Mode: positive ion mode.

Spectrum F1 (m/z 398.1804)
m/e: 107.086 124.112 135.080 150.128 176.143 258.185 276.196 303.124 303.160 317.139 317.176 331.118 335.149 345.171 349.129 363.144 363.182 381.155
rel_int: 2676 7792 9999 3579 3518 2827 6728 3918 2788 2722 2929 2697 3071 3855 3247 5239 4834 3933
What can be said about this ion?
Composition C19H28NO8+; not identified further. Estimated probability 0.99. RT 6.7 min.
Peaks: 107.086 = C8H11+; 135.080 = C9H11O+; 150.128 = C10H16N+; 176.143 = C12H18N+; 258.185 = C17H24NO+; 276.196 = C17H26NO2+; 303.124 = C17H19O5+; 303.160 = C18H23O4+; 317.139 = C18H21O5+; 331.118 = C18H19O6+; 335.149 = C18H23O6+; 349.129 = C18H21O7+; 363.144 = C19H23O7+; 381.155 = C19H25O8+

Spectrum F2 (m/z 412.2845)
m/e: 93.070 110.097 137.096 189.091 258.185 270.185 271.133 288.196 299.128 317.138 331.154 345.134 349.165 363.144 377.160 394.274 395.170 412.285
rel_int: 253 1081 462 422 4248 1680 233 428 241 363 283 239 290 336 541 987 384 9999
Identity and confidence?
Composition C26H38NO3+; not identified further. Estimated probability 0.97. RT 6.7 min.
Peaks: 93.070 = C7H9+; 110.097 = C7H12N+; 137.096 = C9H13O+; 189.091 = C12H13O2+; 258.185 = C17H24NO+; 270.185 = C18H24NO+; 271.133 = C17H19O3+; 288.196 = C18H26NO2+; 394.274 = C26H36NO2+; 412.285 = precursor

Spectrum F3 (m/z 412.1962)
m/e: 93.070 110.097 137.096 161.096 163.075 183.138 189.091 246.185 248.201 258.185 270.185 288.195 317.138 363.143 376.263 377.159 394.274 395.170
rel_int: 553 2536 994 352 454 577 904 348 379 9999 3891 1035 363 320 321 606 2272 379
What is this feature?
Composition C20H30NO8+; not identified further. Estimated probability 0.97. RT 6.7 min.
Peaks: 93.070 = C7H9+; 137.096 = C9H13O+; 163.075 = C10H11O2+; 183.138 = C11H19O2+; 189.091 = C12H13O2+; 258.185 = C17H24NO+

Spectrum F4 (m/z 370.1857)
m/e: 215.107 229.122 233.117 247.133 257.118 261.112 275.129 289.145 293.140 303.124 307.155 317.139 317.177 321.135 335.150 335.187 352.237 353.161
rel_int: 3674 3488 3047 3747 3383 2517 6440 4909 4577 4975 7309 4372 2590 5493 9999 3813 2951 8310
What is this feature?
Composition C18H28NO7+; not identified further. Estimated probability 1.00. RT 6.7 min.
Peaks: 229.122 = C15H17O2+; 257.118 = C16H17O3+; 261.112 = C15H17O4+; 275.129 = C16H19O4+; 289.145 = C17H21O4+; 293.140 = C16H21O5+; 303.124 = C17H19O5+; 307.155 = C17H23O5+; 317.139 = C18H21O5+; 321.135 = C17H21O6+; 335.150 = C18H23O6+; 353.161 = C18H25O7+

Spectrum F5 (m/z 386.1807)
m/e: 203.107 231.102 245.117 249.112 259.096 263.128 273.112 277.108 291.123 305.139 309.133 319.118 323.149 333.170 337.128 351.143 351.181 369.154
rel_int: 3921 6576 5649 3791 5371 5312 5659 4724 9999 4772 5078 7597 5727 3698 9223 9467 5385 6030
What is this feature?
Likely formula C18H24O8 ([M+NH4]+, ion C18H28NO8+). Estimated probability 0.99. RT 6.7 min.
Peaks: 203.107 = C13H15O2+; 245.117 = C15H17O3+; 249.112 = C14H17O4+; 259.096 = C15H15O4+; 263.128 = C15H19O4+; 273.112 = C16H17O4+; 277.108 = C15H17O5+; 291.123 = C16H19O5+; 305.139 = C17H21O5+; 309.133 = C16H21O6+; 319.118 = C17H19O6+; 323.149 = C17H23O6+; 337.128 = C17H21O7+

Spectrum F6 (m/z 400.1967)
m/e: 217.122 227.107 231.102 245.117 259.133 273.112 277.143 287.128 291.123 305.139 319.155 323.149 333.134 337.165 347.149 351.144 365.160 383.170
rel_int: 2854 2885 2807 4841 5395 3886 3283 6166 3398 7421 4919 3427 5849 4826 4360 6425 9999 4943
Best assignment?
Likely formula C19H26O8 ([M+NH4]+, ion C19H30NO8+). Estimated probability 0.99. RT 6.7 min.
Peaks: 217.122 = C14H17O2+; 259.133 = C16H19O3+; 273.112 = C16H17O4+; 277.143 = C16H21O4+; 287.128 = C17H19O4+; 291.123 = C16H19O5+; 305.139 = C17H21O5+; 319.155 = C18H23O5+; 323.149 = C17H23O6+; 333.134 = C18H21O6+; 337.165 = C18H25O6+; 347.149 = C19H23O6+; 351.144 = C18H23O7+; 365.160 = C19H25O7+; 383.170 = C19H27O8+

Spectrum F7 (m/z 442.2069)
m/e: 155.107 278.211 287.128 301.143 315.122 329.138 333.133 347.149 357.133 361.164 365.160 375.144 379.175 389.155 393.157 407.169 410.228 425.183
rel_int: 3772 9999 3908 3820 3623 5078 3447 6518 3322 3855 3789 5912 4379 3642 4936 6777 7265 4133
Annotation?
Composition C21H32NO9+; not identified further. Estimated probability 0.99. RT 6.8 min.
Peaks: 155.107 = C9H15O2+; 278.211 = C17H28NO2+; 301.143 = C18H21O4+; 329.138 = C19H21O5+; 333.133 = C18H21O6+; 347.149 = C19H23O6+; 361.164 = C20H25O6+; 365.160 = C19H25O7+; 379.175 = C20H27O7+; 425.183 = C21H29O9+

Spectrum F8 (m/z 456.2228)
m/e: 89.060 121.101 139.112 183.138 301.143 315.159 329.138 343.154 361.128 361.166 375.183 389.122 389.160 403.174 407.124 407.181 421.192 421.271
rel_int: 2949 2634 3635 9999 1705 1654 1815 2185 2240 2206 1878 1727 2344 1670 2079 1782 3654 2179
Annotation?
Likely formula C22H30O9 ([M+NH4]+, ion C22H34NO9+). Estimated probability 0.94. RT 6.8 min.
Structure candidates for C22H30O9 [M+NH4]+, most likely first: COC1C(=O)OC2OC34C(=O)OC5CC(C(C)(C)C)C21C53CC1OC(O)C(C)C14OC, p=10%; not listed, p=90%
Peaks: 89.060 = C4H9O2+; 121.101 = C9H13+; 139.112 = C9H15O+; 183.138 = C11H19O2+; 315.159 = C19H23O4+; 329.138 = C19H21O5+; 343.154 = C20H23O5+; 361.166 = C20H25O6+; 389.160 = C21H25O7+

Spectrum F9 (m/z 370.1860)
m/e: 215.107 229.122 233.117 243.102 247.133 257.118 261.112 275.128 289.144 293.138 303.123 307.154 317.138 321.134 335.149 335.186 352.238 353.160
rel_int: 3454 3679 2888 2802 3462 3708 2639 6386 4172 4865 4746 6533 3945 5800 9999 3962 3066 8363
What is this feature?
Composition C18H28NO7+; not identified further. Estimated probability 1.00. RT 6.8 min.
Peaks: 229.122 = C15H17O2+; 233.117 = C14H17O3+; 243.102 = C15H15O3+; 247.133 = C15H19O3+; 257.118 = C16H17O3+; 261.112 = C15H17O4+; 275.128 = C16H19O4+; 289.144 = C17H21O4+; 293.138 = C16H21O5+; 303.123 = C17H19O5+; 307.154 = C17H23O5+; 317.138 = C18H21O5+; 321.134 = C17H21O6+; 335.149 = C18H23O6+; 353.160 = C18H25O7+

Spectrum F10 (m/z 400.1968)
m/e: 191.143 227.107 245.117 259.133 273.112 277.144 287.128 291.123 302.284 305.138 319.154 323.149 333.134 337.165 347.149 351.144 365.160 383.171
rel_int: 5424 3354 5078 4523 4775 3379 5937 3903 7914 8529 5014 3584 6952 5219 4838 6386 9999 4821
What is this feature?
Likely formula C19H26O8 ([M+NH4]+, ion C19H30NO8+). Estimated probability 0.94. RT 6.9 min.
Peaks: 191.143 = C13H19O+; 259.133 = C16H19O3+; 273.112 = C16H17O4+; 277.144 = C16H21O4+; 287.128 = C17H19O4+; 291.123 = C16H19O5+; 305.138 = C17H21O5+; 319.154 = C18H23O5+; 323.149 = C17H23O6+; 333.134 = C18H21O6+; 337.165 = C18H25O6+; 347.149 = C19H23O6+; 351.144 = C18H23O7+; 365.160 = C19H25O7+; 383.171 = C19H27O8+

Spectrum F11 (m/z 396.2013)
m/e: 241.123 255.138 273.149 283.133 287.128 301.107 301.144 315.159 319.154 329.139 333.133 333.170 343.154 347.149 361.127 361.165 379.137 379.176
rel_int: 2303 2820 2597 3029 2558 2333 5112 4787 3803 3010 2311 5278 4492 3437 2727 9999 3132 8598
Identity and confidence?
Likely formula C20H26O7 ([M+NH4]+, ion C20H30NO7+). Estimated probability 0.98. RT 6.9 min.
Peaks: 255.138 = C17H19O2+; 273.149 = C17H21O3+; 283.133 = C18H19O3+; 287.128 = C17H19O4+; 301.107 = C17H17O5+; 301.144 = C18H21O4+; 315.159 = C19H23O4+; 319.154 = C18H23O5+; 329.139 = C19H21O5+; 333.170 = C19H25O5+; 343.154 = C20H23O5+; 347.149 = C19H23O6+; 361.165 = C20H25O6+; 379.176 = C20H27O7+

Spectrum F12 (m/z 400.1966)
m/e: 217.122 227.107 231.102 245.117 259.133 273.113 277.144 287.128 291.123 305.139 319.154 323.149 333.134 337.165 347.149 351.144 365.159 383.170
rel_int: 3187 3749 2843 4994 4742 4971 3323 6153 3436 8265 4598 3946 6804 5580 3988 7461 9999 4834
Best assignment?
Composition C19H30NO8+; not identified further. Estimated probability 1.00. RT 6.9 min.
Peaks: 217.122 = C14H17O2+; 259.133 = C16H19O3+; 273.113 = C16H17O4+; 277.144 = C16H21O4+; 287.128 = C17H19O4+; 291.123 = C16H19O5+; 305.139 = C17H21O5+; 319.154 = C18H23O5+; 323.149 = C17H23O6+; 333.134 = C18H21O6+; 337.165 = C18H25O6+; 347.149 = C19H23O6+; 351.144 = C18H23O7+; 365.159 = C19H25O7+

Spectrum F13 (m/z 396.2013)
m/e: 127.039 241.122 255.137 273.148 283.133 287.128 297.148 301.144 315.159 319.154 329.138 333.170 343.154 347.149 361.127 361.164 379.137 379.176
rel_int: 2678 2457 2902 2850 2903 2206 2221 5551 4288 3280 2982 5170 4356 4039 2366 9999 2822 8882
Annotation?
Likely formula C20H26O7 ([M+NH4]+, ion C20H30NO7+). Estimated probability 0.97. RT 7.0 min.
Peaks: 127.039 = C6H7O3+; 273.148 = C17H21O3+; 283.133 = C18H19O3+; 287.128 = C17H19O4+; 297.148 = C19H21O3+; 301.144 = C18H21O4+; 315.159 = C19H23O4+; 319.154 = C18H23O5+; 329.138 = C19H21O5+; 333.170 = C19H25O5+; 347.149 = C19H23O6+; 361.164 = C20H25O6+; 379.176 = C20H27O7+

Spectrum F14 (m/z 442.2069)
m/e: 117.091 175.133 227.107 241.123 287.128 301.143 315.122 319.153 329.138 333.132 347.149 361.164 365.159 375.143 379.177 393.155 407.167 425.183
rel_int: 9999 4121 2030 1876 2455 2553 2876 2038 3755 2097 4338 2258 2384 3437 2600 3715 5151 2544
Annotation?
Likely formula C21H28O9 ([M+NH4]+, ion C21H32NO9+). Estimated probability 0.91. RT 7.0 min.
Peaks: 117.091 = C6H13O2+; 175.133 = C9H19O3+; 227.107 = C15H15O2+; 241.123 = C16H17O2+; 301.143 = C18H21O4+; 365.159 = C19H25O7+; 379.177 = C20H27O7+; 393.155 = C20H25O8+; 425.183 = C21H29O9+

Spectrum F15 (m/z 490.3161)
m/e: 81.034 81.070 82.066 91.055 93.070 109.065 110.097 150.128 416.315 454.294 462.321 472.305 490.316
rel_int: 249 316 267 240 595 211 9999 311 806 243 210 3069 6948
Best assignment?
Composition C28H44NO6+; not identified further. Estimated probability 1.00. RT 7.0 min.
Structure candidates for C28H43NO6 [M+H]+, most likely first: Borrelidin, CC1CC(C)CC(C)C(O)C(C#N)=CC=CCC(C2CCCC2C(=O)O)OC(=O)CC(O)C(C)C1, p=14%; not listed, p=86%
Peaks: 93.070 = C7H9+; 110.097 = C7H12N+; 490.316 = precursor

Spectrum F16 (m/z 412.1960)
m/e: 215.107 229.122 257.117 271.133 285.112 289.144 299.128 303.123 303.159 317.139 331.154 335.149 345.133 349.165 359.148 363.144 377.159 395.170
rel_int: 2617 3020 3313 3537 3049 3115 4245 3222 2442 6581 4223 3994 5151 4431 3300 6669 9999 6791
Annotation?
Likely formula C20H26O8 ([M+NH4]+, ion C20H30NO8+). Estimated probability 0.99. RT 7.0 min.
Peaks: 215.107 = C14H15O2+; 229.122 = C15H17O2+; 271.133 = C17H19O3+; 285.112 = C17H17O4+; 289.144 = C17H21O4+; 299.128 = C18H19O4+; 303.123 = C17H19O5+; 303.159 = C18H23O4+; 317.139 = C18H21O5+; 331.154 = C19H23O5+; 335.149 = C18H23O6+; 345.133 = C19H21O6+; 349.165 = C19H25O6+; 363.144 = C19H23O7+; 377.159 = C20H25O7+; 395.170 = C20H27O8+

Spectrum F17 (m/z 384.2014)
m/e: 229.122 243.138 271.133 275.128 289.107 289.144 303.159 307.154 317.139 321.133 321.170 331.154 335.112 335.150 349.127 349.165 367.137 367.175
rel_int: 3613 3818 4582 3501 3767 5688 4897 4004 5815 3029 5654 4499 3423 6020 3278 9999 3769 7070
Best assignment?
Likely formula C19H26O7 ([M+NH4]+, ion C19H30NO7+). Estimated probability 1.00. RT 7.1 min.
Peaks: 243.138 = C16H19O2+; 271.133 = C17H19O3+; 275.128 = C16H19O4+; 289.107 = C16H17O5+; 289.144 = C17H21O4+; 303.159 = C18H23O4+; 307.154 = C17H23O5+; 317.139 = C18H21O5+; 321.170 = C18H25O5+; 331.154 = C19H23O5+; 335.150 = C18H23O6+; 349.165 = C19H25O6+; 367.175 = C19H27O7+

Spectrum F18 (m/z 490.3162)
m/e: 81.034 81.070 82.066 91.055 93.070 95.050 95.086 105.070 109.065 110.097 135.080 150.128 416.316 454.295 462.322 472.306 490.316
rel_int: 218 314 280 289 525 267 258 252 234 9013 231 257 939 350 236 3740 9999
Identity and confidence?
Composition C28H44NO6+; not identified further. Estimated probability 1.00. RT 7.1 min.
Peaks: 93.070 = C7H9+; 110.097 = C7H12N+; 472.306 = C28H42NO5+; 490.316 = precursor

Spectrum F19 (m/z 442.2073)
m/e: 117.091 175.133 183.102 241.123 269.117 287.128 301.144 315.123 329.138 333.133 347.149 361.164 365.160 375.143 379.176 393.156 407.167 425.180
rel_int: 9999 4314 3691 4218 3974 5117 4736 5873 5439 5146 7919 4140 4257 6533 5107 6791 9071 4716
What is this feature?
Likely formula C21H28O9 ([M+NH4]+, ion C21H32NO9+). Estimated probability 0.96. RT 7.1 min.
Peaks: 117.091 = C6H13O2+; 175.133 = C9H19O3+; 183.102 = C10H15O3+; 241.123 = C16H17O2+; 301.144 = C18H21O4+; 315.123 = C18H19O5+; 329.138 = C19H21O5+; 333.133 = C18H21O6+; 347.149 = C19H23O6+; 365.160 = C19H25O7+; 379.176 = C20H27O7+; 393.156 = C20H25O8+

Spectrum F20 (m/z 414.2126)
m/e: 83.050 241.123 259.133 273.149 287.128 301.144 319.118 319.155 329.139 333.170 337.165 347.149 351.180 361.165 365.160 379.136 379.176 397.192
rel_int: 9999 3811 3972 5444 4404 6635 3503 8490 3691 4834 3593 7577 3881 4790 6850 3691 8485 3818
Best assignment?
Likely formula C20H28O8 ([M+NH4]+, ion C20H32NO8+). Estimated probability 0.98. RT 7.1 min.
Peaks: 83.050 = C5H7O+; 273.149 = C17H21O3+; 287.128 = C17H19O4+; 301.144 = C18H21O4+; 319.118 = C17H19O6+; 319.155 = C18H23O5+; 329.139 = C19H21O5+; 333.170 = C19H25O5+; 337.165 = C18H25O6+; 347.149 = C19H23O6+; 351.180 = C19H27O6+; 361.165 = C20H25O6+; 365.160 = C19H25O7+; 379.176 = C20H27O7+

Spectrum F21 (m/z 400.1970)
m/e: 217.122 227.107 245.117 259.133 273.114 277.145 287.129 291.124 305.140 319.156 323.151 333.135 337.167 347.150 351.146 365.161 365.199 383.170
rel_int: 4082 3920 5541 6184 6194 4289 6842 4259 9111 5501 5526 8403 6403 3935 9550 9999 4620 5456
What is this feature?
Likely formula C19H26O8 ([M+NH4]+, ion C19H30NO8+). Estimated probability 0.96. RT 7.2 min.
Peaks: 217.122 = C14H17O2+; 259.133 = C16H19O3+; 273.114 = C16H17O4+; 277.145 = C16H21O4+; 287.129 = C17H19O4+; 291.124 = C16H19O5+; 319.156 = C18H23O5+; 323.151 = C17H23O6+; 333.135 = C18H21O6+; 347.150 = C19H23O6+; 365.161 = C19H25O7+; 383.170 = C19H27O8+

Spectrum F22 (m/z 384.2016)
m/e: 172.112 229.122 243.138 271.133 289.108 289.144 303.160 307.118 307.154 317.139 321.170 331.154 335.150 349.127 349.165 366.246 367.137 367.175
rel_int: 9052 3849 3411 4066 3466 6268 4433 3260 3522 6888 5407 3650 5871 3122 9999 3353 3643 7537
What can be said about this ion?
Composition C19H30NO7+; not identified further. Estimated probability 1.00. RT 7.2 min.
Peaks: 172.112 = C12H14N+; 243.138 = C16H19O2+; 271.133 = C17H19O3+; 289.108 = C16H17O5+; 289.144 = C17H21O4+; 303.160 = C18H23O4+; 307.118 = C16H19O6+; 307.154 = C17H23O5+; 317.139 = C18H21O5+; 321.170 = C18H25O5+; 331.154 = C19H23O5+; 335.150 = C18H23O6+; 349.165 = C19H25O6+; 367.175 = C19H27O7+

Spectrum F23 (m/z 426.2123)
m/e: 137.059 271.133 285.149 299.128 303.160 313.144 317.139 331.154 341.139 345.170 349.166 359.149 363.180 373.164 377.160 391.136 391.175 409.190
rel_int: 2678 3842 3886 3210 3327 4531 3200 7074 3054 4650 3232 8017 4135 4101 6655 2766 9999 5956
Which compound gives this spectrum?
Likely formula C21H28O8 ([M+NH4]+, ion C21H32NO8+). Estimated probability 0.97. RT 7.2 min.
Peaks: 137.059 = C8H9O2+; 285.149 = C18H21O3+; 299.128 = C18H19O4+; 303.160 = C18H23O4+; 313.144 = C19H21O4+; 317.139 = C18H21O5+; 331.154 = C19H23O5+; 341.139 = C20H21O5+; 345.170 = C20H25O5+; 349.166 = C19H25O6+; 359.149 = C20H23O6+; 363.180 = C20H27O6+; 377.160 = C20H25O7+; 391.175 = C21H27O7+

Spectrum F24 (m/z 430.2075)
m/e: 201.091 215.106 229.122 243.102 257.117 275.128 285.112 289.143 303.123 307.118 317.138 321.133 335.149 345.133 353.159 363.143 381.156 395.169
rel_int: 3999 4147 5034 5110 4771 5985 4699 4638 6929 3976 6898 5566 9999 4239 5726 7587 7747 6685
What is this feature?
Likely formula C20H28O9 ([M+NH4]+, ion C20H32NO9+). Estimated probability 0.96. RT 7.2 min.
Peaks: 201.091 = C13H13O2+; 215.106 = C14H15O2+; 229.122 = C15H17O2+; 285.112 = C17H17O4+; 303.123 = C17H19O5+; 321.133 = C17H21O6+; 335.149 = C18H23O6+; 353.159 = C18H25O7+; 381.156 = C19H25O8+

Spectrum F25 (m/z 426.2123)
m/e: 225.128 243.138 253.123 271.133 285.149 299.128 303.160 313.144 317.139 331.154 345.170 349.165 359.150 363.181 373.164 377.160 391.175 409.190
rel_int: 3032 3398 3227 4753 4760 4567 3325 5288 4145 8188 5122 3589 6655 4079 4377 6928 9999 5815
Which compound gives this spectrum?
Likely formula C21H28O8 ([M+NH4]+, ion C21H32NO8+). Estimated probability 0.98. RT 7.3 min.
Peaks: 225.128 = C16H17O+; 243.138 = C16H19O2+; 285.149 = C18H21O3+; 299.128 = C18H19O4+; 303.160 = C18H23O4+; 313.144 = C19H21O4+; 317.139 = C18H21O5+; 331.154 = C19H23O5+; 345.170 = C20H25O5+; 349.165 = C19H25O6+; 359.150 = C20H23O6+; 363.181 = C20H27O6+; 377.160 = C20H25O7+; 391.175 = C21H27O7+

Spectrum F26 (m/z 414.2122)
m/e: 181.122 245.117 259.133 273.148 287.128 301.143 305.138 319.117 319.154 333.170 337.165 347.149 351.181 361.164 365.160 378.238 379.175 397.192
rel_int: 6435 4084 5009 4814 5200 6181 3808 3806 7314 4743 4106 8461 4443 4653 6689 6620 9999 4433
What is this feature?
Composition C20H32NO8+; not identified further. Estimated probability 1.00. RT 7.3 min.
Peaks: 181.122 = C11H17O2+; 273.148 = C17H21O3+; 287.128 = C17H19O4+; 301.143 = C18H21O4+; 319.154 = C18H23O5+; 333.170 = C19H25O5+; 337.165 = C18H25O6+; 347.149 = C19H23O6+; 351.181 = C19H27O6+; 365.160 = C19H25O7+; 379.175 = C20H27O7+

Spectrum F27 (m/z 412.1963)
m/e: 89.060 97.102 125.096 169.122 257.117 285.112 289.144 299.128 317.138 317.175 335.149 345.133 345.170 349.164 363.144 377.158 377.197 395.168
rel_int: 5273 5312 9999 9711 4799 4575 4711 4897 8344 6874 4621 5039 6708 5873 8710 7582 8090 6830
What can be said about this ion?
Likely formula C20H26O8 ([M+NH4]+, ion C20H30NO8+). Estimated probability 0.98. RT 7.5 min.
Peaks: 89.060 = C4H9O2+; 97.102 = C7H13+; 125.096 = C8H13O+; 169.122 = C10H17O2+; 285.112 = C17H17O4+; 289.144 = C17H21O4+; 299.128 = C18H19O4+; 317.138 = C18H21O5+; 317.175 = C19H25O4+; 335.149 = C18H23O6+; 349.164 = C19H25O6+

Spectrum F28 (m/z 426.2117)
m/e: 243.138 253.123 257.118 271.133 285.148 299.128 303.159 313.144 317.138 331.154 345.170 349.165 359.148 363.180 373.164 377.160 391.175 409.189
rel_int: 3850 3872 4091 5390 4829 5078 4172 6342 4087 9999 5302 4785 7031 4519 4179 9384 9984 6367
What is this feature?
Likely formula C21H28O8 ([M+NH4]+, ion C21H32NO8+). Estimated probability 0.96. RT 7.6 min.
Peaks: 243.138 = C16H19O2+; 285.148 = C18H21O3+; 299.128 = C18H19O4+; 303.159 = C18H23O4+; 313.144 = C19H21O4+; 317.138 = C18H21O5+; 331.154 = C19H23O5+; 345.170 = C20H25O5+; 349.165 = C19H25O6+; 363.180 = C20H27O6+; 377.160 = C20H25O7+

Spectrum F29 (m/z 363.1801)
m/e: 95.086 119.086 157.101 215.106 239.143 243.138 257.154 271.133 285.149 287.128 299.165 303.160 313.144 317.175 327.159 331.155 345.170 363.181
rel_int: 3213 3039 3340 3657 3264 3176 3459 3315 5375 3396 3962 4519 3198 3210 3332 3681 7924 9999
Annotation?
Composition C20H27O6+; not identified further. Estimated probability 1.00. RT 7.6 min.
Peaks: 95.086 = C7H11+; 119.086 = C9H11+; 157.101 = C12H13+; 215.106 = C14H15O2+; 239.143 = C17H19O+; 243.138 = C16H19O2+; 257.154 = C17H21O2+; 271.133 = C17H19O3+; 285.149 = C18H21O3+; 299.165 = C19H23O3+; 303.160 = C18H23O4+; 313.144 = C19H21O4+; 317.175 = C19H25O4+; 331.155 = C19H23O5+; 345.170 = C20H25O5+; 363.181 = precursor

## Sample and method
Source given for the study: environmental samples
Acquired on: Q Exactive
Material: seawater dissolved organic matter
Setting: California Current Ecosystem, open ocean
Extract: solid-phase extraction, PPL cartridge
Study: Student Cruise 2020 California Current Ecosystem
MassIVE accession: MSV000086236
